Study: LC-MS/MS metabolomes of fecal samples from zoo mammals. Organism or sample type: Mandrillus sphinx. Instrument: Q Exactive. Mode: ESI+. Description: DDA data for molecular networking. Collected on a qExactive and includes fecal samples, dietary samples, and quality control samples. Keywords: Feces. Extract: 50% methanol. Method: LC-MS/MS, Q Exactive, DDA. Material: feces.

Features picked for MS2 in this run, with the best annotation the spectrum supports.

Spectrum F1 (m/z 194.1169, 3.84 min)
55.0545   3.5 [C4H7+ (C7H9NO2 lost)]; 58.0655   5.4 [C3H8N+ (C8H8O2 lost)]; 97.1012   7.8 [C7H13+ (C4H3NO2 lost)]; 98.0600   5.5 [C5H8NO+ (C6H8O lost)]; 107.9597   6.6; 108.9610   3.5; 109.9587   8.5; 111.9682   13.8; 112.9912   4.7; 124.1120   10.7 [C8H14N+ (C3H2O2 lost)]; 129.9788   4.2; 131.0014   7.4; 133.1013   5.7 [C10H13+ (CH3NO2 lost)]; 135.0440   16.1 [C8H7O2+ (C3H9N lost)]; 138.1277   17.7 [C9H16N+ (C2O2 lost)]; 147.1169   5.7; 149.0126   4.7; 149.0961   3.3 [C10H13O+ (CH3NO lost)]; 152.1068   9.6 [C9H14NO+ (C2H2O lost)]; 166.1227   18.0 [C10H16NO+ (CO lost)]; 175.1116   3.0; 194.1173   100.0 [precursor]
ID: Composition C11H16NO2+; not identified further. Confidence 0.93.

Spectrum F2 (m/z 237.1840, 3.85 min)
57.0702   5.5 [C4H9+ (C11H16O2 lost)]; 67.0544   4.8 [C5H7+ (C10H18O2 lost)]; 69.0700   7.2 [C5H9+ (C10H16O2 lost)]; 81.0699   27.6 [C6H9+ (C9H16O2 lost)]; 83.0855   10.4 [C6H11+ (C9H14O2 lost)]; 95.0855   100.0 [C7H11+ (C8H14O2 lost)]; 97.1012   10.5 [C7H13+ (C8H12O2 lost)]; 107.0854   16.1 [C8H11+ (C7H14O2 lost)]; 109.1012   68.9 [C8H13+ (C7H12O2 lost)]; 121.1011   44.2 [C9H13+ (C6H12O2 lost)]; 123.1168   31.9 [C9H15+ (C6H10O2 lost)]; 131.0015   5.5; 135.1168   8.9 [C10H15+ (C5H10O2 lost)]; 137.1324   19.3 [C10H17+ (C5H8O2 lost)]; 139.1117   5.5 [C9H15O+ (C6H10O lost)]; 163.1116   8.4 [C11H15O+ (C4H10O lost)]; 177.1636   22.9 [C13H21+ (C2H4O2 lost)]; 177.9920   7.5; 181.1221   5.5 [C11H17O2+ (C4H8 lost)]; 201.1633   4.9 [C15H21+ (2 H2O lost)]; 219.1741   12.8 [C15H23O+ (H2O lost)]; 237.1847   39.0 [precursor]
ID: Ion C15H25O2+, likely [M+H]+ of C15H24O2; structure open. Confidence 0.87.

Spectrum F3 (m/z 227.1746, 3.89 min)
69.0700   3.3; 86.0964   100.0 [C5H12N+ (C7H11NO2 lost)]; 95.0490   1.2; 107.0855   1.8; 109.1011   1.9; 113.9639   3.2; 114.0913   9.4 [C6H12NO+ (C6H11NO lost)]; 125.0959   1.5; 126.0912   8.4 [C7H12NO+ (C5H11NO lost)]; 131.9742   1.2; 133.0647   3.3; 135.0804   2.1; 153.0912   6.3 [C9H13O2+ (C3H10N2 lost)]; 154.1589   17.6 [C10H20N+ (C2H3NO2 lost)]; 162.9893   2.0; 181.0651   3.1; 182.1540   19.1 [C11H20NO+ (CH3NO lost)]; 186.0701   2.2; 186.1125   6.5; 199.1803   13.0 [C11H23N2O+ (CO lost)]; 204.0809   4.9; 227.1754   48.9 [precursor]
ID: Ion C12H23N2O2+, likely [M+H]+ of C12H22N2O2; structure open. Confidence 0.95.
Chance of each structure for C12H22N2O2 [M+H]+: Cyclo(L-leucyl-leucyl), CC(C)CC1NC(=O)C(CC(C)C)NC1=O, p=0.51; Cyclo-(Leu-Ile), CCC(C)C1N=C(O)C(CC(C)C)N=C1O, p=0.04; something else, p=0.45

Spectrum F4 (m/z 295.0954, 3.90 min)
69.0704   1.2; 81.0700   1.5; 95.0858   1.3; 107.0497   0.9; 121.1009   1.6; 129.0552   0.7; 133.1014   0.9; 135.1174   0.8; 141.0544   1.9; 147.1172   0.8; 185.1326   1.2; 207.1165   0.8; 221.0961   7.3 [C16H13O+ (C2H2O3 lost)]; 225.0906   1.4; 231.1380   0.8; 249.0909   19.4 [C17H13O2+ (CH2O2 lost)]; 249.1453   4.2; 267.1013   69.3 [C17H15O3+ (CO lost)]; 277.0861   7.5 [C18H13O3+ (H2O lost)]; 277.2168   0.8; 295.0961   100.0 [precursor]
ID: Composition C18H15O4+; not identified further. Confidence 1.00.

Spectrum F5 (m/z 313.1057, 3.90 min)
81.0702   1.9; 83.0857   2.1; 95.0855   2.3; 107.0495   1.8; 107.0857   1.6; 121.1015   2.1; 133.1014   1.8; 135.1164   2.3; 149.1324   1.6; 195.1172   1.8; 207.0809   2.6; 209.1326   2.1; 217.0496   4.5 [C12H9O4+ (C6H8O lost)]; 221.0961   12.2 [C16H13O+ (C2H4O4 lost)]; 225.0910   3.3; 249.0908   26.9 [C17H13O2+ (CH2O2 + H2O lost)]; 249.1646   2.2; 267.1013   93.3 [C17H15O3+ (CH2O2 lost)]; 267.1733   3.4; 277.0858   10.0 [C18H13O3+ (2 H2O lost)]; 277.2166   2.0; 295.0962   100.0 [C18H15O4+ (H2O lost)]
ID: Composition C18H17O5+; not identified further. Confidence 1.00.
